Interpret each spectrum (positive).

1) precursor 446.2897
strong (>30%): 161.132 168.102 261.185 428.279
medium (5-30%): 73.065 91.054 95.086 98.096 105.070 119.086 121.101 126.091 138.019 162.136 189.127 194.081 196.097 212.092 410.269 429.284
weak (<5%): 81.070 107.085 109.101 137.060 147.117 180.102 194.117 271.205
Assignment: The ion is C26H40NO5+. It comes off at 385 s.
Assigned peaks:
  73.065 C4H9O+
  81.070 C6H9+
  91.054 C7H7+
  95.086 C7H11+
  98.096 C6H12N+
  105.070 C8H9+
  107.085 C8H11+
  109.101 C8H13+
  119.086 C9H11+
  126.091 C7H12NO+
  137.060 C8H9O2+
  138.019 C6H4NO3+
  147.117 C11H15+
  161.132 C12H17+
  168.102 C9H14NO2+
  180.102 C10H14NO2+
  189.127 C13H17O+
  194.081 C10H12NO3+
  194.117 C11H16NO2+
  196.097 C10H14NO3+
  212.092 C10H14NO4+
  261.185 C17H25O2+
  271.205 C19H27O+
  410.269 C26H36NO3+
  428.279 C26H38NO4+

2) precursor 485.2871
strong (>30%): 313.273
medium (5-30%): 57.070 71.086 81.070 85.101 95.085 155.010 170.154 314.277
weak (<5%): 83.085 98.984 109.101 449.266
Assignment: [M+H]+ of C22H45O9P. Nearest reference: LPG 16:0; the fit is partial. The spectrum gives chain length, not branching or attachment site. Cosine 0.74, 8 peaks. It comes off at 387 s.
Assigned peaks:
  109.101 C8H13+
  155.010 C3H8O5P+
  313.273 C19H37O3+
  449.266 C22H42O7P+

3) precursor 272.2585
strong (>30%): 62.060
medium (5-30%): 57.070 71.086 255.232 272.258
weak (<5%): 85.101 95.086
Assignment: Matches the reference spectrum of Myristoyl Ethanolamide. Formula C16H33NO2, ion [M+H]+, structure C(CCCCCCC)CCCCCC(=O)NCCO. Shorthand NAE 14:0. Chain isomers are possible. Class: Organic nitrogen compounds > Organonitrogen compounds. It comes off at 399 s.
Assigned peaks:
  57.070 C4H9+
  62.060 C2H8NO+
  71.086 C5H11+
  85.101 C6H13+
  95.086 C7H11+
  272.258 C16H34NO2+ precursor

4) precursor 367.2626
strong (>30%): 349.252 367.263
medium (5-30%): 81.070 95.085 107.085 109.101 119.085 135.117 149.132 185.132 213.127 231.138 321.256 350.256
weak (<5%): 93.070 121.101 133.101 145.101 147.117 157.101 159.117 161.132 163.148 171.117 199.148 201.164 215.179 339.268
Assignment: The ion is C25H35O2+. Class: Prenol lipids. It comes off at 383 s.
Assigned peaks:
  81.070 C6H9+
  93.070 C7H9+
  95.085 C7H11+
  107.085 C8H11+
  109.101 C8H13+
  119.085 C9H11+
  133.101 C10H13+
  135.117 C10H15+
  145.101 C11H13+
  147.117 C11H15+
  149.132 C11H17+
  157.101 C12H13+
  159.117 C12H15+
  161.132 C12H17+
  163.148 C12H19+
  171.117 C13H15+
  185.132 C14H17+
  199.148 C15H19+
  201.164 C15H21+
  213.127 C15H17O+
  215.179 C16H23+
  231.138 C15H19O2+
  339.268 C24H35O+
  349.252 C25H33O+
  367.263 C25H35O2+ precursor

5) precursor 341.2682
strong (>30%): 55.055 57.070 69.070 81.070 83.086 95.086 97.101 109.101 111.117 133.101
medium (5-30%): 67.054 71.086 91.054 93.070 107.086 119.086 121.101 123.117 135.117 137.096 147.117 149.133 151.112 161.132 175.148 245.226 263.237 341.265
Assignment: The ion is C20H37O4+. Class: Fatty Acyls. It comes off at 403 s.
Assigned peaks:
  55.055 C4H7+
  57.070 C4H9+
  67.054 C5H7+
  69.070 C5H9+
  71.086 C5H11+
  81.070 C6H9+
  83.086 C6H11+
  91.054 C7H7+
  93.070 C7H9+
  95.086 C7H11+
  97.101 C7H13+
  107.086 C8H11+
  109.101 C8H13+
  111.117 C8H15+
  119.086 C9H11+
  123.117 C9H15+
  133.101 C10H13+
  135.117 C10H15+
  137.096 C9H13O+
  147.117 C11H15+
  149.133 C11H17+
  151.112 C10H15O+
  161.132 C12H17+
  175.148 C13H19+
  245.226 C18H29+
  263.237 C18H31O+
  341.265 C20H37O4+ precursor

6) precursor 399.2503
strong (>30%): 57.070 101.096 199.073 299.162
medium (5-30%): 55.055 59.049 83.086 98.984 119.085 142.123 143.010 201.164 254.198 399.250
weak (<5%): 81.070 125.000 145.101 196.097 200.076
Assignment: C18H39O7P, seen as [M+H]+; assigned to Tri(butoxyethyl)phosphate, CCCCOCCOP(=O)(OCCOCCCC)OCCOCCCC. Class: Organic phosphoric acids and derivatives. It comes off at 403 s.
Assigned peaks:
  55.055 C4H7+
  57.070 C4H9+
  59.049 C3H7O+
  81.070 C6H9+
  83.086 C6H11+
  98.984 H4O4P+
  101.096 C6H13O+
  119.085 C9H11+
  125.000 C2H6O4P+
  143.010 C2H8O5P+
  145.101 C11H13+
  199.073 C6H16O5P+
  201.164 C15H21+
  299.162 C12H28O6P+
  399.250 C18H40O7P+ precursor
Chance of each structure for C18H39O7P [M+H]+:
  Tri(butoxyethyl)phosphate, CCCCOCCOP(=O)(OCCOCCCC)OCCOCCCC, p=0.94
  not listed, p=0.06

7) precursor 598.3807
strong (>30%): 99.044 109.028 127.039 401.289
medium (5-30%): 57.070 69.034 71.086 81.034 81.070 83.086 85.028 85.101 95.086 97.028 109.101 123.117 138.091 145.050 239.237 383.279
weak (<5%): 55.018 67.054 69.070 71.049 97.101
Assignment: Ion C28H56NO12+, likely [M+NH4]+ of C28H52O12; structure open. It comes off at 399 s.
Assigned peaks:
  55.018 C3H3O+
  57.070 C4H9+
  67.054 C5H7+
  69.034 C4H5O+
  69.070 C5H9+
  71.049 C4H7O+
  71.086 C5H11+
  81.034 C5H5O+
  81.070 C6H9+
  83.086 C6H11+
  85.028 C4H5O2+
  85.101 C6H13+
  95.086 C7H11+
  97.028 C5H5O2+
  97.101 C7H13+
  99.044 C5H7O2+
  109.028 C6H5O2+
  109.101 C8H13+
  123.117 C9H15+
  127.039 C6H7O3+
  145.050 C6H9O4+
  239.237 C16H31O+
  401.289 C22H41O6+

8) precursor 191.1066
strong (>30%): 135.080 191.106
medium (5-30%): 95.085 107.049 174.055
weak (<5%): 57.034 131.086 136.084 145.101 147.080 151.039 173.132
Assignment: The ion is C12H15O2+. It comes off at 402 s.
Assigned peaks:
  57.034 C3H5O+
  95.085 C7H11+
  107.049 C7H7O+
  131.086 C10H11+
  135.080 C9H11O+
  145.101 C11H13+
  147.080 C10H11O+
  191.106 C12H15O2+ precursor

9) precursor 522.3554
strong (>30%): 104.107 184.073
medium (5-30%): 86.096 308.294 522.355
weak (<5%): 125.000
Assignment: LPC 18:1, C26H52NO7P, [M+H]+; lysophosphatidylcholine by its class-specific fragments. It comes off at 401 s.
Assigned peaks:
  86.096 C5H12N+
  104.107 C5H14NO+
  125.000 C2H6O4P+
  184.073 C5H15NO4P+
  308.294 C20H38NO+
  522.355 C26H53NO7P+ precursor

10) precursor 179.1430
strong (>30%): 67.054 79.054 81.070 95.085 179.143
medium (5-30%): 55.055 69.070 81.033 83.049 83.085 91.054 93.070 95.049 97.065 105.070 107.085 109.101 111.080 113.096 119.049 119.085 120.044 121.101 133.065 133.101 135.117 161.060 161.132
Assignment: The ion is C12H19O+. It comes off at 399 s.
Assigned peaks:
  55.055 C4H7+
  67.054 C5H7+
  69.070 C5H9+
  79.054 C6H7+
  81.033 C5H5O+
  81.070 C6H9+
  83.049 C5H7O+
  83.085 C6H11+
  91.054 C7H7+
  93.070 C7H9+
  95.049 C6H7O+
  95.085 C7H11+
  97.065 C6H9O+
  105.070 C8H9+
  107.085 C8H11+
  109.101 C8H13+
  111.080 C7H11O+
  113.096 C7H13O+
  119.085 C9H11+
  133.101 C10H13+
  135.117 C10H15+
  161.132 C12H17+
  179.143 C12H19O+ precursor

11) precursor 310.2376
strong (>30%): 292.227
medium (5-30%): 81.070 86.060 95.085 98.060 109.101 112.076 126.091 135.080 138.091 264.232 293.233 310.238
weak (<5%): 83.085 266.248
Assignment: The ion is C18H32NO3+. It comes off at 401 s.
Assigned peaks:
  81.070 C6H9+
  83.085 C6H11+
  86.060 C4H8NO+
  95.085 C7H11+
  98.060 C5H8NO+
  109.101 C8H13+
  112.076 C6H10NO+
  126.091 C7H12NO+
  135.080 C9H11O+
  138.091 C8H12NO+
  264.232 C17H30NO+
  266.248 C17H32NO+
  292.227 C18H30NO2+
  310.238 C18H32NO3+ precursor

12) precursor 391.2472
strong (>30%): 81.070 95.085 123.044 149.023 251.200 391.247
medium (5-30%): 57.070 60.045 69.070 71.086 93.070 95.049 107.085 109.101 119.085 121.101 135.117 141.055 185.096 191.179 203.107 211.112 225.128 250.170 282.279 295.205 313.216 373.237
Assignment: The ion is C23H35O5+. Class: Prenol lipids. It comes off at 393 s.
Assigned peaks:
  57.070 C4H9+
  69.070 C5H9+
  71.086 C5H11+
  81.070 C6H9+
  93.070 C7H9+
  95.049 C6H7O+
  95.085 C7H11+
  107.085 C8H11+
  109.101 C8H13+
  119.085 C9H11+
  123.044 C7H7O2+
  135.117 C10H15+
  141.055 C7H9O3+
  149.023 C8H5O3+
  185.096 C13H13O+
  191.179 C14H23+
  203.107 C13H15O2+
  211.112 C15H15O+
  251.200 C16H27O2+
  295.205 C21H27O+
  313.216 C21H29O2+
  373.237 C23H33O4+
  391.247 C23H35O5+ precursor

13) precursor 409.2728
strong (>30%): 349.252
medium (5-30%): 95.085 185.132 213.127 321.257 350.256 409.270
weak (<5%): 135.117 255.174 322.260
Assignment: The ion is C27H37O3+. It comes off at 385 s.
Assigned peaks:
  95.085 C7H11+
  135.117 C10H15+
  185.132 C14H17+
  213.127 C15H17O+
  255.174 C18H23O+
  321.257 C24H33+
  349.252 C25H33O+
  409.270 C27H37O3+ precursor

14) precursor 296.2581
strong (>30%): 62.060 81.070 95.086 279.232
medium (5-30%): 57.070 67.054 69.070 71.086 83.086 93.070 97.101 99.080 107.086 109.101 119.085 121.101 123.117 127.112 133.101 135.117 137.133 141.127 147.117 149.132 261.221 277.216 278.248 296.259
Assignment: N-acylethanolamine; NAE 16:2; C18H33NO2; [M+H]+. It comes off at 386 s.
Assigned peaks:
  57.070 C4H9+
  62.060 C2H8NO+
  67.054 C5H7+
  69.070 C5H9+
  71.086 C5H11+
  81.070 C6H9+
  83.086 C6H11+
  93.070 C7H9+
  95.086 C7H11+
  97.101 C7H13+
  99.080 C6H11O+
  107.086 C8H11+
  109.101 C8H13+
  119.085 C9H11+
  123.117 C9H15+
  127.112 C8H15O+
  133.101 C10H13+
  135.117 C10H15+
  137.133 C10H17+
  141.127 C9H17O+
  147.117 C11H15+
  149.132 C11H17+
  261.221 C18H29O+
  278.248 C18H32NO+
  279.232 C18H31O2+
  296.259 C18H34NO2+ precursor

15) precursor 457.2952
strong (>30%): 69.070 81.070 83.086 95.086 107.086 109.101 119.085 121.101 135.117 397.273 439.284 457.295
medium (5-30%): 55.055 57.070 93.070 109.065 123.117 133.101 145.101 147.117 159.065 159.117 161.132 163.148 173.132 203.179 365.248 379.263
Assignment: Level 4: C28H41O5+. It comes off at 389 s.
Assigned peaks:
  55.055 C4H7+
  57.070 C4H9+
  69.070 C5H9+
  81.070 C6H9+
  83.086 C6H11+
  93.070 C7H9+
  95.086 C7H11+
  107.086 C8H11+
  109.065 C7H9O+
  109.101 C8H13+
  119.085 C9H11+
  123.117 C9H15+
  133.101 C10H13+
  135.117 C10H15+
  145.101 C11H13+
  147.117 C11H15+
  159.065 C7H11O4+
  159.117 C12H15+
  161.132 C12H17+
  163.148 C12H19+
  173.132 C13H17+
  203.179 C15H23+
  365.248 C25H33O2+
  379.263 C26H35O2+
  397.273 C26H37O3+
  439.284 C28H39O4+
  457.295 C28H41O5+ precursor

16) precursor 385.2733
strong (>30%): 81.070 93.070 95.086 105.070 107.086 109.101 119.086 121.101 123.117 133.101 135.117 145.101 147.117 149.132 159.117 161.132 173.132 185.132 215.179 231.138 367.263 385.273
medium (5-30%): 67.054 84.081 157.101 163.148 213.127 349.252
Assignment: terpestacin, C25H38O4, [M+H-H2O]+, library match (level 2). SMILES CC1=CCC2(C)C(=O)C(O)=C(C(C)CO)C2CC=C(C)C(O)CCC(C)=CCC1. Belongs to Organic oxygen compounds > Organooxygen compounds. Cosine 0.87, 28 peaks. It comes off at 397 s.
Assigned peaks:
  81.070 C6H9+
  93.070 C7H9+
  95.086 C7H11+
  105.070 C8H9+
  107.086 C8H11+
  109.101 C8H13+
  119.086 C9H11+
  123.117 C9H15+
  133.101 C10H13+
  135.117 C10H15+
  145.101 C11H13+
  147.117 C11H15+
  149.132 C11H17+
  157.101 C12H13+
  159.117 C12H15+
  161.132 C12H17+
  163.148 C12H19+
  173.132 C13H17+
  185.132 C14H17+
  213.127 C15H17O+
  215.179 C16H23+
  231.138 C15H19O2+
  349.252 C25H33O+
  367.263 C25H35O2+
  385.273 C25H37O3+ precursor

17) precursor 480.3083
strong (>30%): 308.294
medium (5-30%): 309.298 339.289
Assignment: [M+H]+ of LPE 18:1, C23H46NO7P. It comes off at 385 s.
Assigned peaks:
  308.294 C20H38NO+
  339.289 C21H39O3+

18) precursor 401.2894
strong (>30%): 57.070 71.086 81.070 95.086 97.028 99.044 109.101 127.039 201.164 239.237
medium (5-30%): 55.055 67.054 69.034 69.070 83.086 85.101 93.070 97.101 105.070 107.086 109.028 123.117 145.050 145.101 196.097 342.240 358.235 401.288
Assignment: The ion is C22H41O6+. It comes off at 395 s.
Assigned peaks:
  55.055 C4H7+
  57.070 C4H9+
  67.054 C5H7+
  69.034 C4H5O+
  69.070 C5H9+
  71.086 C5H11+
  81.070 C6H9+
  83.086 C6H11+
  85.101 C6H13+
  93.070 C7H9+
  95.086 C7H11+
  97.028 C5H5O2+
  97.101 C7H13+
  99.044 C5H7O2+
  105.070 C8H9+
  107.086 C8H11+
  109.028 C6H5O2+
  109.101 C8H13+
  123.117 C9H15+
  127.039 C6H7O3+
  145.050 C6H9O4+
  145.101 C11H13+
  201.164 C15H21+
  239.237 C16H31O+
  401.288 C22H41O6+ precursor

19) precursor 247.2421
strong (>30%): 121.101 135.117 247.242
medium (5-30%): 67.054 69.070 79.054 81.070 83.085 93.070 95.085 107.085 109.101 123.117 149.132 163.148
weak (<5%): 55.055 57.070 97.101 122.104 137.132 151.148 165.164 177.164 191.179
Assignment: The ion is C18H31+. It comes off at 385 s.
Assigned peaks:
  55.055 C4H7+
  57.070 C4H9+
  67.054 C5H7+
  69.070 C5H9+
  79.054 C6H7+
  81.070 C6H9+
  83.085 C6H11+
  93.070 C7H9+
  95.085 C7H11+
  97.101 C7H13+
  107.085 C8H11+
  109.101 C8H13+
  123.117 C9H15+
  135.117 C10H15+
  137.132 C10H17+
  149.132 C11H17+
  151.148 C11H19+
  163.148 C12H19+
  165.164 C12H21+
  177.164 C13H21+
  191.179 C14H23+
  247.242 C18H31+ precursor

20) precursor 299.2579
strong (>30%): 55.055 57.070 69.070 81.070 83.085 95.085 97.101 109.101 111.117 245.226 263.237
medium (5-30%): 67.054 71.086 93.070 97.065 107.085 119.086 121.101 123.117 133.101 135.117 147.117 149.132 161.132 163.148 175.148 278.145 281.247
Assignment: The ion is C18H35O3+. It comes off at 399 s.
Assigned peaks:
  55.055 C4H7+
  57.070 C4H9+
  67.054 C5H7+
  69.070 C5H9+
  71.086 C5H11+
  81.070 C6H9+
  83.085 C6H11+
  93.070 C7H9+
  95.085 C7H11+
  97.065 C6H9O+
  97.101 C7H13+
  107.085 C8H11+
  109.101 C8H13+
  111.117 C8H15+
  119.086 C9H11+
  123.117 C9H15+
  133.101 C10H13+
  135.117 C10H15+
  147.117 C11H15+
  149.132 C11H17+
  161.132 C12H17+
  163.148 C12H19+
  245.226 C18H29+
  263.237 C18H31O+
  281.247 C18H33O2+

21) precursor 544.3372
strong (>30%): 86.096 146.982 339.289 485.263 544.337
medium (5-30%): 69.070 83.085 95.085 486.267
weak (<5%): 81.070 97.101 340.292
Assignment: [M+Na]+ of LPC 18:1, C26H52NO7P. It comes off at 390 s.
Assigned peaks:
  69.070 C5H9+
  81.070 C6H9+
  83.085 C6H11+
  86.096 C5H12N+
  95.085 C7H11+
  97.101 C7H13+
  146.982 C2H5NaO4P+
  339.289 C21H39O3+
  485.263 C23H43NaO7P+
  544.337 C26H52NNaO7P+ precursor

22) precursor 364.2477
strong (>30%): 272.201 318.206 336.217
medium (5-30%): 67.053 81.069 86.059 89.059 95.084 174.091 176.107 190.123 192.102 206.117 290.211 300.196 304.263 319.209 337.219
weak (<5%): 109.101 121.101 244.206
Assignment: The ion is C21H34NO4+. It comes off at 391 s.
Assigned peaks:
  67.053 C5H7+
  81.069 C6H9+
  109.101 C8H13+
  174.091 C11H12NO+
  176.107 C11H14NO+
  190.123 C12H16NO+
  192.102 C11H14NO2+
  206.117 C12H16NO2+
  244.206 C17H26N+
  272.201 C18H26NO+
  290.211 C18H28NO2+
  300.196 C19H26NO2+
  318.206 C19H28NO3+
  336.217 C19H30NO4+

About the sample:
Source: Alternaria
Acquired on: Q Exactive
Extract: ethyl acetate
Material: fungal culture extract
Method: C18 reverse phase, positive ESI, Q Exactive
Time: 3 weeks
Data set: Chemical and Genetic Fungal Diversity
Keywords: LCMS, ALTERNARIA
